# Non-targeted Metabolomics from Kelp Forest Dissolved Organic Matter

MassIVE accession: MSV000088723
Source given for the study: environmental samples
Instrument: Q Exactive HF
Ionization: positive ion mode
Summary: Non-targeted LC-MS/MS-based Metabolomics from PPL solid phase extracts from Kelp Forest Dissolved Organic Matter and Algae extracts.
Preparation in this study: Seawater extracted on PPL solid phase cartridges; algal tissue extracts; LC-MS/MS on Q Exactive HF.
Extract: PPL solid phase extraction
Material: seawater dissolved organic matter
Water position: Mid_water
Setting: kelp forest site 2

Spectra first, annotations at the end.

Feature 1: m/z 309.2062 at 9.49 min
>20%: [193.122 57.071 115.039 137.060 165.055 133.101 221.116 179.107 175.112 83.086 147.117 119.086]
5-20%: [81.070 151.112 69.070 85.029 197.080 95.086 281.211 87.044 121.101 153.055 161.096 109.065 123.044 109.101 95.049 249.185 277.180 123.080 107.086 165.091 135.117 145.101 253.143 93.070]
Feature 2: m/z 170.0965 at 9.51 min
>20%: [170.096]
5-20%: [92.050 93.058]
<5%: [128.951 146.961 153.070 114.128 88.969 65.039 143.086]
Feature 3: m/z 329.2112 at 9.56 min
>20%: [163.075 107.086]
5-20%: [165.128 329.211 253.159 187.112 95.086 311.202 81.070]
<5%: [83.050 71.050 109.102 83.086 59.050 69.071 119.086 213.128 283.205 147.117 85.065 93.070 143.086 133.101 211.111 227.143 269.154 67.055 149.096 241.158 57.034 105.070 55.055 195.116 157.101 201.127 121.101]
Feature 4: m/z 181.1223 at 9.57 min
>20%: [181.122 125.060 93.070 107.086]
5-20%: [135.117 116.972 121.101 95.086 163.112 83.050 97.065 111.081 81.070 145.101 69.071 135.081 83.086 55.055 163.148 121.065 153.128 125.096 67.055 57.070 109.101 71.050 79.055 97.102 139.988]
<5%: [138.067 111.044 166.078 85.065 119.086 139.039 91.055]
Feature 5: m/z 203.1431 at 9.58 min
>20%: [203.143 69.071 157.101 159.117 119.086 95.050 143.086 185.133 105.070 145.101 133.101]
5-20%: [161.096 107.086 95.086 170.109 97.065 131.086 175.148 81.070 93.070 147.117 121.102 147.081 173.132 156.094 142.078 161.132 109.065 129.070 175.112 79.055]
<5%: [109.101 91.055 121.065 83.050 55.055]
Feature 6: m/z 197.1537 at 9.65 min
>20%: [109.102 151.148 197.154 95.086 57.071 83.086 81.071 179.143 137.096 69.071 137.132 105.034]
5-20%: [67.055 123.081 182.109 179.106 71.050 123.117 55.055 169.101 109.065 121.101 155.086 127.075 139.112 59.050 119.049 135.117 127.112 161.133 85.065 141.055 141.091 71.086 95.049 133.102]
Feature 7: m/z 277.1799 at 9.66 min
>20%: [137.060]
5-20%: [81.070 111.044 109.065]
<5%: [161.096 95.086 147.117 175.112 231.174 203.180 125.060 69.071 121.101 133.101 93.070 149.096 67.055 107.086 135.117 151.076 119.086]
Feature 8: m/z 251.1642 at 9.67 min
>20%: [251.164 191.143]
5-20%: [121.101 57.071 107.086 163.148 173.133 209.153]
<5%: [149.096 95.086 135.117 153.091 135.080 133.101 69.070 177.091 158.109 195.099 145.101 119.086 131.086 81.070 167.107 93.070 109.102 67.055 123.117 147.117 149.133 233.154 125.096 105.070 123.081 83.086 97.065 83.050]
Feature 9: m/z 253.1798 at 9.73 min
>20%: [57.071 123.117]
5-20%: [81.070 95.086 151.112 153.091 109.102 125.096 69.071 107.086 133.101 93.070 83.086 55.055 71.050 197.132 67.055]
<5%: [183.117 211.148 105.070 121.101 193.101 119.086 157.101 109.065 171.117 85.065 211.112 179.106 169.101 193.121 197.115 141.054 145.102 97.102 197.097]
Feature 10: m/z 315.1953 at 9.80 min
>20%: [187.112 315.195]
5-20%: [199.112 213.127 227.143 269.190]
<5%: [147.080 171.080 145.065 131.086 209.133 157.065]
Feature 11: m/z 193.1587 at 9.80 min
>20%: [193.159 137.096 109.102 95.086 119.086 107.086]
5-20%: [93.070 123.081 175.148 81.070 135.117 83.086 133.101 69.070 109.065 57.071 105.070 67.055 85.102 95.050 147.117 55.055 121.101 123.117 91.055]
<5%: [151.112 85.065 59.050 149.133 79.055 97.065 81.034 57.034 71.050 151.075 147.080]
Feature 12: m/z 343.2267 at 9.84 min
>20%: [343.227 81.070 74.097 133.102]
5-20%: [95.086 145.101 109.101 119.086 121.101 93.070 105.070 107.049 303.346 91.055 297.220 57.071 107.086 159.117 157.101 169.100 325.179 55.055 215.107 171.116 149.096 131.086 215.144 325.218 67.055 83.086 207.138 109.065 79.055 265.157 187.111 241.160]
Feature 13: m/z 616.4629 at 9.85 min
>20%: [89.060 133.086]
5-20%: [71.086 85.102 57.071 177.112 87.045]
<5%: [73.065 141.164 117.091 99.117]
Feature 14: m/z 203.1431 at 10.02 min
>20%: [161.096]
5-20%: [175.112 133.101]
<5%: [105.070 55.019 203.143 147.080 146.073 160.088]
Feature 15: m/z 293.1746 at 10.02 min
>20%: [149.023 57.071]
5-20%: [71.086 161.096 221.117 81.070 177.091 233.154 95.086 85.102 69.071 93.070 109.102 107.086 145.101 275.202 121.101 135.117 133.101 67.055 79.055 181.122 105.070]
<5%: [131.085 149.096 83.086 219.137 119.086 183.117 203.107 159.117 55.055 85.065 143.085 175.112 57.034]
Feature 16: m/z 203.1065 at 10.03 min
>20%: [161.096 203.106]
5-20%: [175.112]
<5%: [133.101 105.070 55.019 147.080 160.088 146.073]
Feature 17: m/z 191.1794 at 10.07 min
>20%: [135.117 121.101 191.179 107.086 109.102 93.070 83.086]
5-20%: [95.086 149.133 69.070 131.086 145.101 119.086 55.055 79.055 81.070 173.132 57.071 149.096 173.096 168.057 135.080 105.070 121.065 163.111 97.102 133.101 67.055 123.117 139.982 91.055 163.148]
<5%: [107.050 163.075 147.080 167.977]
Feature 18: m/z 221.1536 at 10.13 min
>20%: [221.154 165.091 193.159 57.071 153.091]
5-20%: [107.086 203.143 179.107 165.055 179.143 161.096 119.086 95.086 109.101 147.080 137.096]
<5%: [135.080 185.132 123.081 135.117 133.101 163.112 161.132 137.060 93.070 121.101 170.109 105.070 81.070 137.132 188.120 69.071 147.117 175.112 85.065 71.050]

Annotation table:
1 (309.2062): The ion is C18H29O4+.
Fragment ions: 57.071: C4H9+ | 69.070: C5H9+ | 81.070: C6H9+ | 83.086: C6H11+ | 85.029: C4H5O2+ | 87.044: C4H7O2+ | 93.070: C7H9+ | 95.049: C6H7O+ | 95.086: C7H11+ | 107.086: C8H11+ | 109.065: C7H9O+ | 109.101: C8H13+ | 115.039: C5H7O3+ | 119.086: C9H11+ | 121.101: C9H13+ | 123.044: C7H7O2+ | 123.080: C8H11O+ | 133.101: C10H13+ | 135.117: C10H15+ | 137.060: C8H9O2+ | 147.117: C11H15+ | 151.112: C10H15O+ | 153.055: C8H9O3+ | 161.096: C11H13O+ | 165.055: C9H9O3+ | 165.091: C10H13O2+ | 175.112: C12H15O+ | 179.107: C11H15O2+ | 193.122: C12H17O2+ | 249.185: C16H25O2+ (loss of C2H4O2) | 253.143: C14H21O4+ (loss of C4H8) | 277.180: C17H25O3+ (loss of CH4O) | 281.211: C17H29O3+ (loss of CO)
2 (170.0965): The ion is C12H12N+. Class: Benzene and substituted derivatives.
Fragment ions: 65.039: C5H5+ | 92.050: C6H6N+ (loss of C6H6) | 93.058: C6H7N+• | 143.086: C11H11+ (loss of HCN) | 153.070: C12H9+ (loss of NH3) | 170.096: C12H12N+ (precursor)
3 (329.2112): The ion is C21H29O3+.
Fragment ions: 71.050: C4H7O+ | 81.070: C6H9+ | 83.050: C5H7O+ | 95.086: C7H11+ | 107.086: C8H11+ | 163.075: C10H11O2+ | 165.128: C11H17O+ | 187.112: C13H15O+ | 253.159: C18H21O+ (loss of C3H8O2) | 311.202: C21H27O2+ (loss of H2O) | 329.211: C21H29O3+ (precursor)
4 (181.1223): Ion C11H17O2+, likely [M+H]+ of C11H16O2; structure open.
Fragment ions: 55.055: C4H7+ | 57.070: C4H9+ | 67.055: C5H7+ | 69.071: C5H9+ | 71.050: C4H7O+ | 79.055: C6H7+ | 81.070: C6H9+ | 83.050: C5H7O+ (loss of C6H10O) | 83.086: C6H11+ (loss of C5H6O2) | 85.065: C5H9O+ (loss of C6H8O) | 91.055: C7H7+ (loss of C4H10O2) | 93.070: C7H9+ (loss of C4H8O2) | 95.086: C7H11+ (loss of C4H6O2) | 97.065: C6H9O+ (loss of C5H8O) | 97.102: C7H13+ (loss of C4H4O2) | 107.086: C8H11+ (loss of C3H6O2) | 109.101: C8H13+ (loss of C3H4O2) | 111.044: C6H7O2+ (loss of C5H10) | 111.081: C7H11O+ (loss of C4H6O) | 119.086: C9H11+ (loss of C2H6O2) | 121.065: C8H9O+ (loss of C3H8O) | 121.101: C9H13+ (loss of C2H4O2) | 125.060: C7H9O2+ (loss of C4H8) | 125.096: C8H13O+ (loss of C3H4O) | 135.081: C9H11O+ (loss of C2H6O) | 135.117: C10H15+ (loss of CH2O2) | 145.101: C11H13+ (loss of 2 H2O) | 153.128: C10H17O+ (loss of CO) | 163.112: C11H15O+ (loss of H2O) | 181.122: C11H17O2+ (precursor)
5 (203.1431): The ion is C14H19O+.
Fragment ions: 55.055: C4H7+ | 69.071: C5H9+ | 79.055: C6H7+ | 81.070: C6H9+ | 83.050: C5H7O+ | 91.055: C7H7+ | 93.070: C7H9+ | 95.050: C6H7O+ | 95.086: C7H11+ | 97.065: C6H9O+ | 105.070: C8H9+ (loss of C6H10O) | 107.086: C8H11+ (loss of C6H8O) | 109.065: C7H9O+ (loss of C7H10) | 109.101: C8H13+ (loss of C6H6O) | 119.086: C9H11+ (loss of C5H8O) | 121.065: C8H9O+ (loss of C6H10) | 121.102: C9H13+ (loss of C5H6O) | 129.070: C10H9+ (loss of C4H10O) | 131.086: C10H11+ (loss of C4H8O) | 133.101: C10H13+ (loss of C4H6O) | 142.078: C11H10+• | 143.086: C11H11+ (loss of C3H8O) | 145.101: C11H13+ (loss of C3H6O) | 147.081: C10H11O+ (loss of C4H8) | 147.117: C11H15+ (loss of C3H4O) | 156.094: C12H12+• | 157.101: C12H13+ (loss of C2H6O) | 159.117: C12H15+ (loss of C2H4O) | 161.096: C11H13O+ (loss of C3H6) | 161.132: C12H17+ (loss of C2H2O) | 170.109: C13H14+• | 173.132: C13H17+ (loss of CH2O) | 175.112: C12H15O+ (loss of C2H4) | 175.148: C13H19+ (loss of CO) | 185.133: C14H17+ (loss of H2O) | 203.143: C14H19O+ (precursor)
6 (197.1537): The ion is C12H21O2+.
Fragment ions: 55.055: C4H7+ | 57.071: C4H9+ | 59.050: C3H7O+ | 67.055: C5H7+ | 69.071: C5H9+ | 71.050: C4H7O+ | 71.086: C5H11+ | 81.071: C6H9+ | 83.086: C6H11+ | 85.065: C5H9O+ | 95.049: C6H7O+ | 95.086: C7H11+ | 109.065: C7H9O+ (loss of C5H12O) | 109.102: C8H13+ (loss of C4H8O2) | 121.101: C9H13+ (loss of C3H8O2) | 123.081: C8H11O+ (loss of C4H10O) | 123.117: C9H15+ (loss of C3H6O2) | 127.075: C7H11O2+ (loss of C5H10) | 127.112: C8H15O+ (loss of C4H6O) | 133.102: C10H13+ (loss of C2H8O2) | 135.117: C10H15+ (loss of C2H6O2) | 137.096: C9H13O+ (loss of C3H8O) | 137.132: C10H17+ (loss of C2H4O2) | 139.112: C9H15O+ (loss of C3H6O) | 141.091: C8H13O2+ (loss of C4H8) | 151.148: C11H19+ (loss of CH2O2) | 161.133: C12H17+ (loss of 2 H2O) | 179.143: C12H19O+ (loss of H2O) | 197.154: C12H21O2+ (precursor)
7 (277.1799): The ion is C17H25O3+.
Fragment ions: 81.070: C6H9+ | 95.086: C7H11+ | 109.065: C7H9O+ | 111.044: C6H7O2+ | 137.060: C8H9O2+ | 161.096: C11H13O+
8 (251.1642): The ion is C15H23O3+.
Fragment ions: 57.071: C4H9+ | 67.055: C5H7+ | 69.070: C5H9+ | 81.070: C6H9+ | 83.050: C5H7O+ | 83.086: C6H11+ | 93.070: C7H9+ | 95.086: C7H11+ | 97.065: C6H9O+ | 105.070: C8H9+ | 107.086: C8H11+ | 109.102: C8H13+ | 119.086: C9H11+ | 121.101: C9H13+ | 123.081: C8H11O+ | 123.117: C9H15+ | 125.096: C8H13O+ | 131.086: C10H11+ | 133.101: C10H13+ | 135.080: C9H11O+ | 135.117: C10H15+ | 145.101: C11H13+ | 147.117: C11H15+ | 149.096: C10H13O+ | 149.133: C11H17+ | 153.091: C9H13O2+ (loss of C6H10O) | 158.109: C12H14+• | 163.148: C12H19+ (loss of C3H4O3) | 167.107: C10H15O2+ (loss of C5H8O) | 173.133: C13H17+ (loss of C2H6O3) | 177.091: C11H13O2+ (loss of C4H10O) | 191.143: C13H19O+ (loss of C2H4O2) | 209.153: C13H21O2+ (loss of C2H2O) | 233.154: C15H21O2+ (loss of H2O) | 251.164: C15H23O3+ (precursor)
9 (253.1798): The ion is C15H25O3+.
Fragment ions: 55.055: C4H7+ | 57.071: C4H9+ | 67.055: C5H7+ | 69.071: C5H9+ | 71.050: C4H7O+ | 81.070: C6H9+ | 83.086: C6H11+ | 93.070: C7H9+ | 95.086: C7H11+ | 105.070: C8H9+ | 107.086: C8H11+ | 109.065: C7H9O+ | 109.102: C8H13+ | 119.086: C9H11+ | 121.101: C9H13+ | 123.117: C9H15+ | 125.096: C8H13O+ | 133.101: C10H13+ | 151.112: C10H15O+ | 153.091: C9H13O2+ | 157.101: C12H13+ (loss of C3H12O3) | 183.117: C14H15+ (loss of CH10O3)
10 (315.1953): 1,4a-dimethyl-9-oxo-7-propan-2-yl-3,4,10,10a-tetrahydro-2H-phenanthrene-1-carboxylic acid, C20H26O3, [M+H]+, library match (level 2). SMILES CC(C)c1ccc2c(c1)C(=O)CC1C(C)(C(=O)O)CCCC21C. Compound class: Lipids and lipid-like molecules / Prenol lipids.
Fragment ions: 131.086: C10H11+ | 145.065: C10H9O+ | 147.080: C10H11O+ | 171.080: C12H11O+ | 187.112: C13H15O+ | 199.112: C14H15O+ | 209.133: C16H17+ | 213.127: C15H17O+ | 227.143: C16H19O+ (loss of C4H8O2) | 315.195: C20H27O3+ (precursor)
11 (193.1587): The ion is C13H21O+.
Fragment ions: 55.055: C4H7+ | 57.071: C4H9+ | 59.050: C3H7O+ | 67.055: C5H7+ | 69.070: C5H9+ | 79.055: C6H7+ | 81.070: C6H9+ | 83.086: C6H11+ | 85.065: C5H9O+ | 85.102: C6H13+ | 91.055: C7H7+ | 93.070: C7H9+ | 95.050: C6H7O+ (loss of C7H14) | 95.086: C7H11+ (loss of C6H10O) | 105.070: C8H9+ (loss of C5H12O) | 107.086: C8H11+ (loss of C5H10O) | 109.065: C7H9O+ (loss of C6H12) | 109.102: C8H13+ (loss of C5H8O) | 119.086: C9H11+ (loss of C4H10O) | 121.101: C9H13+ (loss of C4H8O) | 123.081: C8H11O+ (loss of C5H10) | 123.117: C9H15+ (loss of C4H6O) | 133.101: C10H13+ (loss of C3H8O) | 135.117: C10H15+ (loss of C3H6O) | 137.096: C9H13O+ (loss of C4H8) | 147.117: C11H15+ (loss of C2H6O) | 149.133: C11H17+ (loss of C2H4O) | 151.112: C10H15O+ (loss of C3H6) | 175.148: C13H19+ (loss of H2O) | 193.159: C13H21O+ (precursor)
Ranked candidates: Ionone, CC(=O)C=CC1C(C)=CCCC1(C)C as [M+H]+: 8% | 2-(3-hydroxy-3-methylbutyl)-4,4-dimethylcyclohex-2-en-1-one, CC(C)(O)CCC1=CC(C)(C)CCC1=O as [M+H-H2O]+: 4% | 2-butyl-4,4-dimethyl-6-methylidenecyclohex-2-en-1-one, C=C1CC(C)(C)C=C(CCCC)C1=O as [M+H]+: 3% | none of these: 85%
12 (343.2267): The ion is C22H31O3+.
Fragment ions: 55.055: C4H7+ | 57.071: C4H9+ | 67.055: C5H7+ | 79.055: C6H7+ | 81.070: C6H9+ | 83.086: C6H11+ | 91.055: C7H7+ | 93.070: C7H9+ | 95.086: C7H11+ | 105.070: C8H9+ | 107.049: C7H7O+ | 107.086: C8H11+ | 109.065: C7H9O+ | 109.101: C8H13+ | 119.086: C9H11+ | 121.101: C9H13+ | 131.086: C10H11+ | 133.102: C10H13+ | 145.101: C11H13+ | 149.096: C10H13O+ | 157.101: C12H13+ | 159.117: C12H15+ | 187.111: C13H15O+ | 207.138: C13H19O2+ | 215.107: C14H15O2+ | 215.144: C15H19O+ | 241.160: C17H21O+ | 325.218: C22H29O2+ (loss of H2O) | 343.227: C22H31O3+ (precursor)
Ranked candidates for C22H32O4 [M+H-H2O]+: Iloprost, CC#CCC(C)C(O)C=CC1C(O)CC2CC(=CCCCC(=O)O)CC21: 27% | none of these: 73%
13 (616.4629): Ion C30H66NO11+, likely [M+NH4]+ of C30H62O11; structure open. Class: Organooxygen compounds.
Fragment ions: 57.071: C4H9+ | 71.086: C5H11+ | 73.065: C4H9O+ | 85.102: C6H13+ | 87.045: C4H7O2+ | 89.060: C4H9O2+ | 133.086: C6H13O3+ | 177.112: C8H17O4+
Ranked candidates for C30H62O11 [M+NH4]+: CCCCCCCCCCOCCOCCOCCOCCOCCOCCOCCOCCOCCOCCO: 46% | none of these: 54%
14 (203.1431): The ion is C14H19O+.
Fragment ions: 105.070: C8H9+ (loss of C6H10O) | 133.101: C10H13+ (loss of C4H6O) | 161.096: C11H13O+ (loss of C3H6) | 175.112: C12H15O+ (loss of C2H4) | 203.143: C14H19O+ (precursor)
15 (293.1746): Ion C17H25O4+, likely [M+H]+ of C17H24O4; structure open. Class: Benzene and substituted derivatives.
Fragment ions: 55.055: C4H7+ | 57.034: C3H5O+ | 57.071: C4H9+ | 67.055: C5H7+ | 69.071: C5H9+ | 71.086: C5H11+ | 79.055: C6H7+ | 81.070: C6H9+ | 83.086: C6H11+ | 85.065: C5H9O+ | 85.102: C6H13+ | 93.070: C7H9+ | 95.086: C7H11+ | 105.070: C8H9+ | 107.086: C8H11+ | 109.102: C8H13+ | 119.086: C9H11+ | 121.101: C9H13+ | 131.085: C10H11+ | 133.101: C10H13+ | 135.117: C10H15+ | 143.085: C11H11+ | 145.101: C11H13+ | 149.023: C8H5O3+ | 149.096: C10H13O+ | 159.117: C12H15+ | 161.096: C11H13O+ | 175.112: C12H15O+ | 177.091: C11H13O2+ | 181.122: C11H17O2+ | 183.117: C14H15+ | 203.107: C13H15O2+ (loss of C4H10O2) | 221.117: C13H17O3+ (loss of C4H8O) | 233.154: C15H21O2+ (loss of C2H4O2)
Ranked candidates for C17H24O4 [M+H]+: monoisononyl phthalate, CC(C)CCCCCCOC(=O)c1ccccc1C(=O)O: 7% | 2-nonoxycarbonylbenzoic acid, CCCCCCCCCOC(=O)c1ccccc1C(=O)O: 5% | none of these: 88%
16 (203.1065): The ion is C13H15O2+.
Fragment ions: 133.101: C10H13+ (loss of C3H2O2) | 161.096: C11H13O+ (loss of C2H2O) | 175.112: C12H15O+ (loss of CO) | 203.106: C13H15O2+ (precursor)
17 (191.1794): The ion is C14H23+.
Fragment ions: 55.055: C4H7+ | 57.071: C4H9+ | 67.055: C5H7+ | 69.070: C5H9+ | 79.055: C6H7+ | 81.070: C6H9+ | 83.086: C6H11+ | 91.055: C7H7+ | 93.070: C7H9+ (loss of C7H14) | 95.086: C7H11+ (loss of C7H12) | 97.102: C7H13+ (loss of C7H10) | 105.070: C8H9+ (loss of C6H14) | 107.086: C8H11+ (loss of C6H12) | 109.102: C8H13+ (loss of C6H10) | 119.086: C9H11+ (loss of C5H12) | 121.101: C9H13+ (loss of C5H10) | 123.117: C9H15+ (loss of C5H8) | 133.101: C10H13+ (loss of C4H10) | 135.117: C10H15+ (loss of C4H8) | 149.133: C11H17+ (loss of C3H6) | 163.148: C12H19+ (loss of C2H4) | 191.179: C14H23+ (precursor)
18 (221.1536): Ion C14H21O2+, likely [M+H]+ of C14H20O2; structure open.
Fragment ions: 57.071: C4H9+ | 81.070: C6H9+ | 93.070: C7H9+ | 95.086: C7H11+ | 105.070: C8H9+ | 107.086: C8H11+ | 109.101: C8H13+ | 119.086: C9H11+ | 121.101: C9H13+ | 123.081: C8H11O+ (loss of C6H10O) | 133.101: C10H13+ (loss of C4H8O2) | 135.080: C9H11O+ (loss of C5H10O) | 135.117: C10H15+ (loss of C4H6O2) | 137.060: C8H9O2+ (loss of C6H12) | 137.096: C9H13O+ (loss of C5H8O) | 137.132: C10H17+ (loss of C4H4O2) | 147.080: C10H11O+ (loss of C4H10O) | 153.091: C9H13O2+ (loss of C5H8) | 161.096: C11H13O+ (loss of C3H8O) | 161.132: C12H17+ (loss of C2H4O2) | 163.112: C11H15O+ (loss of C3H6O) | 165.091: C10H13O2+ (loss of C4H8) | 179.107: C11H15O2+ (loss of C3H6) | 179.143: C12H19O+ (loss of C2H2O) | 185.132: C14H17+ (loss of 2 H2O) | 193.159: C13H21O+ (loss of CO) | 203.143: C14H19O+ (loss of H2O) | 221.154: C14H21O2+ (precursor)
